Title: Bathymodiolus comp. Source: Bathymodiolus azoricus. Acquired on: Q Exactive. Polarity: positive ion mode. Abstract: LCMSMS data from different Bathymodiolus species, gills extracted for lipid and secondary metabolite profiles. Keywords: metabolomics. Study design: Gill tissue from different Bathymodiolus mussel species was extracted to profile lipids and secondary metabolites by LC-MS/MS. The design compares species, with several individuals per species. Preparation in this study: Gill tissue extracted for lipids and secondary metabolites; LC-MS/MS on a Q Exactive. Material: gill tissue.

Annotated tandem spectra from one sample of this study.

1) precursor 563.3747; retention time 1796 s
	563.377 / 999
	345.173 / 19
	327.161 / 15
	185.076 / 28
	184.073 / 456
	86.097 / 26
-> No annotation.

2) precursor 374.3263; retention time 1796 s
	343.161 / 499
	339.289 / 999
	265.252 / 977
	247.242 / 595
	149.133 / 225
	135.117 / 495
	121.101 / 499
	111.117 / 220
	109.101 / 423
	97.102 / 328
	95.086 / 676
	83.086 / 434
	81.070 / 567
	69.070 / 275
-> Ion formula C21H44NO4+; adduct and structure open. (p = 1.00).
Annotated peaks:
  69.070: C5H9+
  81.070: C6H9+
  83.086: C6H11+
  95.086: C7H11+
  97.102: C7H13+
  109.101: C8H13+
  111.117: C8H15+
  121.101: C9H13+
  135.117: C10H15+
  149.133: C11H17+
  247.242: C18H31+
  265.252: C18H33O+
  339.289: C21H39O3+ (loss of H2O + NH3)

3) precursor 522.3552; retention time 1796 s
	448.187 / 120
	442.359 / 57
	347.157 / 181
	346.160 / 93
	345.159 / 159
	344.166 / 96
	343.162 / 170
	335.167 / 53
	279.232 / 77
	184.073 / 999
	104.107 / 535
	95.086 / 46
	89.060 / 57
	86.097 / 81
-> Level 3: LPC 18:1 | C26H52NO7P | [M+H]+.
Annotated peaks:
  86.097: C5H12N+
  95.086: C7H11+
  104.107: C5H14NO+
  184.073: C5H15NO4P+
  279.232: C18H31O2+

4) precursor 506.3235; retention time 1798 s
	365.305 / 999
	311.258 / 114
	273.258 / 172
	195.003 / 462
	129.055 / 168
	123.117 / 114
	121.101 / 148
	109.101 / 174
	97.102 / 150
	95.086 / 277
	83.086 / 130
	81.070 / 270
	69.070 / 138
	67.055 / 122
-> Fragments are those of a lysophosphatidylethanolamine. Mass fits LPE 20:2, C25H48NO7P, as [M+H]+.
Annotated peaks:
  67.055: C5H7+
  69.070: C5H9+
  81.070: C6H9+
  83.086: C6H11+
  95.086: C7H11+
  97.102: C7H13+
  109.101: C8H13+
  121.101: C9H13+
  123.117: C9H15+
  129.055: C6H9O3+
  273.258: C20H33+
  311.258: C19H35O3+
  365.305: C23H41O3+

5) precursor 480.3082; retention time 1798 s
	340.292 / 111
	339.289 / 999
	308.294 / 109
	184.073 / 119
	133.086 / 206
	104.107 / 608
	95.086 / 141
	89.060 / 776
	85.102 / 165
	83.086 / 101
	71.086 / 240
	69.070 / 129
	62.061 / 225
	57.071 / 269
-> Ion formula C23H47NO7P+; adduct and structure open. (p = 1.00).
Annotated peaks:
  57.071: C4H9+
  62.061: C2H8NO+
  69.070: C5H9+
  71.086: C5H11+
  83.086: C6H11+
  85.102: C6H13+
  89.060: C4H9O2+
  95.086: C7H11+
  104.107: C5H14NO+
  133.086: C6H13O3+
  184.073: C5H15NO4P+
  308.294: C20H38NO+
  339.289: C21H39O3+

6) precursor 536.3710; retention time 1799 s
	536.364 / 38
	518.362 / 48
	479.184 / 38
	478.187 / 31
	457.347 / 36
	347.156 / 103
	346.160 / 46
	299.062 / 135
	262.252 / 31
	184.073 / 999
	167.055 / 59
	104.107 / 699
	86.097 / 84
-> Lipid: LPC 19:1 (C27H54NO7P, [M+H]+).
Annotated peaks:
  86.097: C5H12N+
  104.107: C5H14NO+
  184.073: C5H15NO4P+
  518.362: C27H53NO6P+ (loss of H2O)

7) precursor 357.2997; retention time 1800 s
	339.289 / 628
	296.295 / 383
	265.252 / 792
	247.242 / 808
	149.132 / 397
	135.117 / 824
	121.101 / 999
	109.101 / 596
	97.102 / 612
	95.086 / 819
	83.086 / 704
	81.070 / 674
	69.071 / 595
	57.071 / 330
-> Lipid MG 18:1 (C21H40O4, [M+H]+); chains and positions are not fixed. (p = 0.96).
Annotated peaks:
  57.071: C4H9+
  69.071: C5H9+
  81.070: C6H9+
  83.086: C6H11+
  95.086: C7H11+
  97.102: C7H13+
  109.101: C8H13+
  121.101: C9H13+
  135.117: C10H15+
  149.132: C11H17+
  247.242: C18H31+
  265.252: C18H33O+ (loss of C3H8O3)
  339.289: C21H39O3+ (loss of H2O)

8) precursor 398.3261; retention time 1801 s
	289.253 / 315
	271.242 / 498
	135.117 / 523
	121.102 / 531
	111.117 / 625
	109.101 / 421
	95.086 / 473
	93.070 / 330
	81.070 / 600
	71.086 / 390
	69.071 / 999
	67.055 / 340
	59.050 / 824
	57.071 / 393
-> Ion formula C23H44NO4+; adduct and structure open. (p = 0.97).
Annotated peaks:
  57.071: C4H9+
  59.050: C3H7O+
  67.055: C5H7+
  69.071: C5H9+
  71.086: C5H11+
  81.070: C6H9+
  93.070: C7H9+
  95.086: C7H11+
  109.101: C8H13+
  111.117: C8H15+
  121.102: C9H13+
  135.117: C10H15+
  271.242: C20H31+
  289.253: C20H33O+

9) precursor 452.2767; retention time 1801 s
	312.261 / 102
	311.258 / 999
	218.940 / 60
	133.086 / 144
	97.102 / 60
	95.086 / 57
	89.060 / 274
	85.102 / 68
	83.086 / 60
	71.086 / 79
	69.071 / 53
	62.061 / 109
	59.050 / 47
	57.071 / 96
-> Level 3: LPE 16:1 | C21H42NO7P | [M+H]+.
Annotated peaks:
  57.071: C4H9+
  59.050: C3H7O+
  62.061: C2H8NO+
  69.071: C5H9+
  71.086: C5H11+
  83.086: C6H11+
  85.102: C6H13+
  89.060: C4H9O2+
  95.086: C7H11+
  97.102: C7H13+
  133.086: C6H13O3+
  311.258: C19H35O3+

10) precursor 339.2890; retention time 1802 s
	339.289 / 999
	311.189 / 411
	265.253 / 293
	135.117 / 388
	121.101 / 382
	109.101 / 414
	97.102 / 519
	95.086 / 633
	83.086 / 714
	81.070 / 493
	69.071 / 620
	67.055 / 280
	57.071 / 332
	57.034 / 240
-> Ion formula C21H39O3+; adduct and structure open. Possibly formed in the source. (p = 1.00).
Annotated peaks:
  57.034: C3H5O+
  57.071: C4H9+
  67.055: C5H7+
  69.071: C5H9+
  81.070: C6H9+
  83.086: C6H11+
  95.086: C7H11+
  97.102: C7H13+
  109.101: C8H13+
  121.101: C9H13+
  135.117: C10H15+
  265.253: C18H33O+ (loss of C3H6O2)
  339.289: C21H39O3+ precursor

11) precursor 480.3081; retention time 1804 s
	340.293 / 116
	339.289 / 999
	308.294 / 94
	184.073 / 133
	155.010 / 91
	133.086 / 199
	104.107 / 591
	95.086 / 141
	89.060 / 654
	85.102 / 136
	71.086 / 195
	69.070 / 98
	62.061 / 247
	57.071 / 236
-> Ion formula C23H47NO7P+; adduct and structure open. (p = 1.00).
Annotated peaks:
  57.071: C4H9+
  62.061: C2H8NO+
  69.070: C5H9+
  71.086: C5H11+
  85.102: C6H13+
  89.060: C4H9O2+
  95.086: C7H11+
  104.107: C5H14NO+
  133.086: C6H13O3+
  155.010: C3H8O5P+
  184.073: C5H15NO4P+
  308.294: C20H38NO+
  339.289: C21H39O3+

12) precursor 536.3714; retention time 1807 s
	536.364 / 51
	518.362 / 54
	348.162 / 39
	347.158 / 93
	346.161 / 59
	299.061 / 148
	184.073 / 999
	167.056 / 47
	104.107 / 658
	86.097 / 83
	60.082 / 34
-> LPC 19:1, C27H54NO7P, [M+H]+; lysophosphatidylcholine by its class-specific fragments.
Annotated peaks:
  86.097: C5H12N+
  104.107: C5H14NO+
  184.073: C5H15NO4P+
  518.362: C27H53NO6P+ (loss of H2O)

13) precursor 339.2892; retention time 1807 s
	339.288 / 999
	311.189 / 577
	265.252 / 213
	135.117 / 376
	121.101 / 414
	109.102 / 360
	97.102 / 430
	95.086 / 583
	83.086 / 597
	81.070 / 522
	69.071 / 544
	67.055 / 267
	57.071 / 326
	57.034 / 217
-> Ion formula C21H39O3+; adduct and structure open. Possibly formed in the source. (p = 0.95).
Annotated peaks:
  57.034: C3H5O+
  57.071: C4H9+
  67.055: C5H7+
  69.071: C5H9+
  81.070: C6H9+
  83.086: C6H11+
  95.086: C7H11+
  97.102: C7H13+
  109.102: C8H13+
  121.101: C9H13+
  135.117: C10H15+
  265.252: C18H33O+ (loss of C3H6O2)
  339.288: C21H39O3+ precursor

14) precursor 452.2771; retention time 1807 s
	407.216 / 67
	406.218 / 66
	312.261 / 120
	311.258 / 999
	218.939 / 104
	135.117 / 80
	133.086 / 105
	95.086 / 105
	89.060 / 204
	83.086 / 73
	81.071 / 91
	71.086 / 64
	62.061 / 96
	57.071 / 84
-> LPE 16:1, C21H42NO7P, [M+H]+; lysophosphatidylethanolamine by its class-specific fragments.
Annotated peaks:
  57.071: C4H9+
  62.061: C2H8NO+
  71.086: C5H11+
  81.071: C6H9+
  83.086: C6H11+
  89.060: C4H9O2+
  95.086: C7H11+
  133.086: C6H13O3+
  135.117: C10H15+
  311.258: C19H35O3+

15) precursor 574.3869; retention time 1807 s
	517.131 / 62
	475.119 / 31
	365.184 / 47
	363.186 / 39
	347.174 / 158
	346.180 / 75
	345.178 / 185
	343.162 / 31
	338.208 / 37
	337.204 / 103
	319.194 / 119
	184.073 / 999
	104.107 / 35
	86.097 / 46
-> LPC 22:3, C30H56NO7P, [M+H]+; lysophosphatidylcholine by its class-specific fragments. Double-bond position and branching are not determined.
Annotated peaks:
  86.097: C5H12N+
  184.073: C5H15NO4P+

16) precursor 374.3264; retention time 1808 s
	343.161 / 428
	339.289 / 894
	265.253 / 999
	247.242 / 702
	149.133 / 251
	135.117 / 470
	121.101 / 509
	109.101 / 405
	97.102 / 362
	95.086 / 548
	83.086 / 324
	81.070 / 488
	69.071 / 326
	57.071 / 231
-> [M+NH4]+ of C21H40O4. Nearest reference: MG 18:1; the fit is partial.
Annotated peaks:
  81.070: C6H9+
  83.086: C6H11+
  95.086: C7H11+
  97.102: C7H13+
  109.101: C8H13+
  121.101: C9H13+
  135.117: C10H15+
  149.133: C11H17+
  247.242: C18H31+
  265.253: C18H33O+
  339.289: C21H39O3+ (loss of H2O + NH3)

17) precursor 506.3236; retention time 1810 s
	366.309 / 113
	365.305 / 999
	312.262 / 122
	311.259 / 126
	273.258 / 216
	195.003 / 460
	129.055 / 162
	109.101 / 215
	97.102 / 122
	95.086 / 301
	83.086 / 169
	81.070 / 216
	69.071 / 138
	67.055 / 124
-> LPE 20:2, C25H48NO7P, [M+H]+; lysophosphatidylethanolamine by its class-specific fragments.
Annotated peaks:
  67.055: C5H7+
  69.071: C5H9+
  81.070: C6H9+
  83.086: C6H11+
  95.086: C7H11+
  97.102: C7H13+
  109.101: C8H13+
  129.055: C6H9O3+
  273.258: C20H33+
  311.259: C19H35O3+
  365.305: C23H41O3+

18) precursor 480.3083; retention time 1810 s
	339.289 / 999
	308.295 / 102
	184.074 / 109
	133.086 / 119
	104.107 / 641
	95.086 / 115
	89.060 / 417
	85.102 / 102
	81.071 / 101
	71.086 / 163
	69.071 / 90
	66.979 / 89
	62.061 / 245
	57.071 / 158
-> Ion formula C23H47NO7P+; adduct and structure open. (p = 1.00).
Annotated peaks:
  57.071: C4H9+
  62.061: C2H8NO+
  69.071: C5H9+
  71.086: C5H11+
  81.071: C6H9+
  85.102: C6H13+
  89.060: C4H9O2+
  95.086: C7H11+
  104.107: C5H14NO+
  133.086: C6H13O3+
  184.074: C5H15NO4P+
  308.295: C20H38NO+
  339.289: C21H39O3+

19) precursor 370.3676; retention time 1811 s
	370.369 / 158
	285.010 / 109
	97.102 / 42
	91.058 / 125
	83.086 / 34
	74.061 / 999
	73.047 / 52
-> Ion C23H48NO2+, likely [M+H]+ of C23H47NO2; structure open. (p = 0.81).
Annotated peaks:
  74.061: C3H8NO+
  97.102: C7H13+
  370.369: C23H48NO2+ precursor
Possible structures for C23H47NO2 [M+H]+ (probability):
  12% 1-hydroxy-2,2,6,6-tetramethyl-4-tetradecoxypiperidine, CCCCCCCCCCCCCCOC1CC(C)(C)N(O)C(C)(C)C1
  88% other

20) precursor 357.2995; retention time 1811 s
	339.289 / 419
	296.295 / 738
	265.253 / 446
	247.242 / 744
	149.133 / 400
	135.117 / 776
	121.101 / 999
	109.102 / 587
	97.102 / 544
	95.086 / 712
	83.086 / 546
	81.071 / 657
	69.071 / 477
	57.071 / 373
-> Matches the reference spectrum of MG 18:1: C21H40O4, ion [M+H]+. The chain is known only by its carbons and double bonds.
Annotated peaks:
  57.071: C4H9+
  69.071: C5H9+
  81.071: C6H9+
  83.086: C6H11+
  95.086: C7H11+
  97.102: C7H13+
  109.102: C8H13+
  121.101: C9H13+
  135.117: C10H15+
  149.133: C11H17+
  247.242: C18H31+
  265.253: C18H33O+ (loss of C3H8O3)
  339.289: C21H39O3+ (loss of H2O)

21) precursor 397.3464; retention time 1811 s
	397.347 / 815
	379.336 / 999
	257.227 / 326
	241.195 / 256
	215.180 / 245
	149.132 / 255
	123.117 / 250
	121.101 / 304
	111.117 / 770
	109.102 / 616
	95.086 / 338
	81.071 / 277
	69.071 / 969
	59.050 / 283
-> Ion formula C28H45O+; adduct and structure open. (p = 1.00).
Annotated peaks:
  59.050: C3H7O+
  69.071: C5H9+
  81.071: C6H9+
  95.086: C7H11+
  109.102: C8H13+
  111.117: C8H15+
  121.101: C9H13+
  123.117: C9H15+
  149.132: C11H17+
  215.180: C16H23+
  241.195: C18H25+
  257.227: C19H29+
  379.336: C28H43+ (loss of H2O)
  397.347: C28H45O+ precursor

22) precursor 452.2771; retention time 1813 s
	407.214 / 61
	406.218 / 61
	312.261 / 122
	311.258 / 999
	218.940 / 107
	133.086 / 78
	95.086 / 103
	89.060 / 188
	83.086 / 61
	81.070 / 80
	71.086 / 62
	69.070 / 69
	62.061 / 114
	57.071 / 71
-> [M+H]+ of LPE 16:1, C21H42NO7P (rule-based lipid annotation).
Annotated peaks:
  57.071: C4H9+
  62.061: C2H8NO+
  69.070: C5H9+
  71.086: C5H11+
  81.070: C6H9+
  83.086: C6H11+
  89.060: C4H9O2+
  95.086: C7H11+
  133.086: C6H13O3+
  311.258: C19H35O3+

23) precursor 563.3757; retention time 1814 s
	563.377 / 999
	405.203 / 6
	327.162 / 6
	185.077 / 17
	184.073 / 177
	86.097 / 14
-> No annotation.

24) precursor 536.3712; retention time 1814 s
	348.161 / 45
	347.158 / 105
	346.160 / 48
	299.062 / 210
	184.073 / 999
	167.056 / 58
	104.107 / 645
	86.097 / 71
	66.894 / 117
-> Level 3: LPC 19:1 | C27H54NO7P | [M+H]+. Double-bond position and branching are not determined.
Annotated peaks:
  86.097: C5H12N+
  104.107: C5H14NO+
  184.073: C5H15NO4P+

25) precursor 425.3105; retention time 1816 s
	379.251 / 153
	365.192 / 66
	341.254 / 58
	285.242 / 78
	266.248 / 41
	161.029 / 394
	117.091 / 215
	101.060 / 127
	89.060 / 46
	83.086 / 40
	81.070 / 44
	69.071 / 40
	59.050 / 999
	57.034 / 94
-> PPG (7), CC(O)COC(C)COC(C)COC(C)COC(C)COC(C)COC(C)CO or a close isomer (C21H44O8, [M+H]+). Likely class: Organooxygen compounds. (p = 0.90).
Annotated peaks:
  57.034: C3H5O+
  59.050: C3H7O+
  69.071: C5H9+
  81.070: C6H9+
  89.060: C4H9O2+
  101.060: C5H9O2+
  117.091: C6H13O2+
Possible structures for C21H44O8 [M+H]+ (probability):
  26% PPG (7), CC(O)COC(C)COC(C)COC(C)COC(C)COC(C)COC(C)CO
  6% CC(O)COCC(C)OCC(C)OCC(C)OCC(C)OCC(C)OCC(C)O
  68% other

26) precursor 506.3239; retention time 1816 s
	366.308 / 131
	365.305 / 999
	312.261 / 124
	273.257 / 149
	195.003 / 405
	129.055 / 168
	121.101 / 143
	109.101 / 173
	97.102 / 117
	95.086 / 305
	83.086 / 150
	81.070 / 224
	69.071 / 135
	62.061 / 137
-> Lipid: LPE 20:2 (C25H48NO7P, [M+H]+).
Annotated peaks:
  62.061: C2H8NO+
  69.071: C5H9+
  81.070: C6H9+
  83.086: C6H11+
  95.086: C7H11+
  97.102: C7H13+
  109.101: C8H13+
  121.101: C9H13+
  129.055: C6H9O3+
  273.257: C20H33+
  365.305: C23H41O3+

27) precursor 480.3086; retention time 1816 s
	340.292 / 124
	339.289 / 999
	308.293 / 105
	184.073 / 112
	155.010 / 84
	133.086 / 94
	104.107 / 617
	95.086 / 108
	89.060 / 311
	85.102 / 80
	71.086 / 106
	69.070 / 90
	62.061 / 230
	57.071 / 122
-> Ion formula C23H47NO7P+; adduct and structure open. (p = 1.00).
Annotated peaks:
  57.071: C4H9+
  62.061: C2H8NO+
  69.070: C5H9+
  71.086: C5H11+
  85.102: C6H13+
  89.060: C4H9O2+
  95.086: C7H11+
  104.107: C5H14NO+
  133.086: C6H13O3+
  155.010: C3H8O5P+
  184.073: C5H15NO4P+
  339.289: C21H39O3+

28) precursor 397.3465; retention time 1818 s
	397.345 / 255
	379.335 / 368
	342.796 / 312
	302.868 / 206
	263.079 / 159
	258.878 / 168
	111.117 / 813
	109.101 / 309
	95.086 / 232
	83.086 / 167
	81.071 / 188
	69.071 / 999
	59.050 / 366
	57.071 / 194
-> Ion formula C28H45O+; adduct and structure open. Likely class: Steroids and steroid derivatives. (p = 1.00).
Annotated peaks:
  57.071: C4H9+
  59.050: C3H7O+
  69.071: C5H9+
  81.071: C6H9+
  83.086: C6H11+
  95.086: C7H11+
  109.101: C8H13+
  111.117: C8H15+
  379.335: C28H43+ (loss of H2O)
  397.345: C28H45O+ precursor

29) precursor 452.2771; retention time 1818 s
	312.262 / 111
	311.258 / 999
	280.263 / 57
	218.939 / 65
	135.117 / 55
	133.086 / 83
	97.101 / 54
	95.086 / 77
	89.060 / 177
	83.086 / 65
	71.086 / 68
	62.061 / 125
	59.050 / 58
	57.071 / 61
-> Level 3: LPE 16:1 | C21H42NO7P | [M+H]+.
Annotated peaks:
  57.071: C4H9+
  59.050: C3H7O+
  62.061: C2H8NO+
  71.086: C5H11+
  83.086: C6H11+
  89.060: C4H9O2+
  95.086: C7H11+
  97.101: C7H13+
  133.086: C6H13O3+
  135.117: C10H15+
  280.263: C18H34NO+
  311.258: C19H35O3+

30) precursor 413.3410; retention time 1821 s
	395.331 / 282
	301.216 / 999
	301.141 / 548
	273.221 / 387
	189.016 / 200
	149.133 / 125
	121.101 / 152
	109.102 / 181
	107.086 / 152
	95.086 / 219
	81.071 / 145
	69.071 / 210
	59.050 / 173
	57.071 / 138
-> Ion formula C28H45O2+; adduct and structure open. (p = 0.99).
Annotated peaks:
  57.071: C4H9+
  59.050: C3H7O+
  69.071: C5H9+
  81.071: C6H9+
  95.086: C7H11+
  107.086: C8H11+
  109.102: C8H13+
  121.101: C9H13+
  149.133: C11H17+
  301.216: C20H29O2+
  395.331: C28H43O+ (loss of H2O)

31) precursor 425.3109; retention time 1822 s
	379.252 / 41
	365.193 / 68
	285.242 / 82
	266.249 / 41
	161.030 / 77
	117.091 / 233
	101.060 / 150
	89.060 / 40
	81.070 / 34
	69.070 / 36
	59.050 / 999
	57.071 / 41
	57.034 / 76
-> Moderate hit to PPG (7), CC(O)COC(C)COC(C)COC(C)COC(C)COC(C)COC(C)CO; C21H44O8 as [M+H]+. The formula is firmer than the structure.
Annotated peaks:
  57.034: C3H5O+
  59.050: C3H7O+
  89.060: C4H9O2+
  117.091: C6H13O2+

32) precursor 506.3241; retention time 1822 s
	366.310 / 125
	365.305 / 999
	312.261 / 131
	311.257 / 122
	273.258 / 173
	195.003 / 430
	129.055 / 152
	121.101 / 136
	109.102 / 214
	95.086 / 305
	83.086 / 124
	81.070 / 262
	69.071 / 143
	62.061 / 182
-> Level 3: LPE 20:2 | C25H48NO7P | [M+H]+.
Annotated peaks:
  62.061: C2H8NO+
  69.071: C5H9+
  81.070: C6H9+
  83.086: C6H11+
  95.086: C7H11+
  109.102: C8H13+
  121.101: C9H13+
  129.055: C6H9O3+
  273.258: C20H33+
  365.305: C23H41O3+

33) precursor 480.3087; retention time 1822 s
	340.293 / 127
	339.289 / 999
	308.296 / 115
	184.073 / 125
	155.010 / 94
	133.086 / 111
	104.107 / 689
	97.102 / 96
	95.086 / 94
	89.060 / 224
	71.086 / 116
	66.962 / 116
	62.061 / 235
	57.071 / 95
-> Ion formula C23H47NO7P+; adduct and structure open. Likely class: Glycerophospholipids. (p = 1.00).
Annotated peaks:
  57.071: C4H9+
  62.061: C2H8NO+
  71.086: C5H11+
  89.060: C4H9O2+
  95.086: C7H11+
  97.102: C7H13+
  104.107: C5H14NO+
  133.086: C6H13O3+
  155.010: C3H8O5P+
  184.073: C5H15NO4P+
  308.296: C20H38NO+
  339.289: C21H39O3+
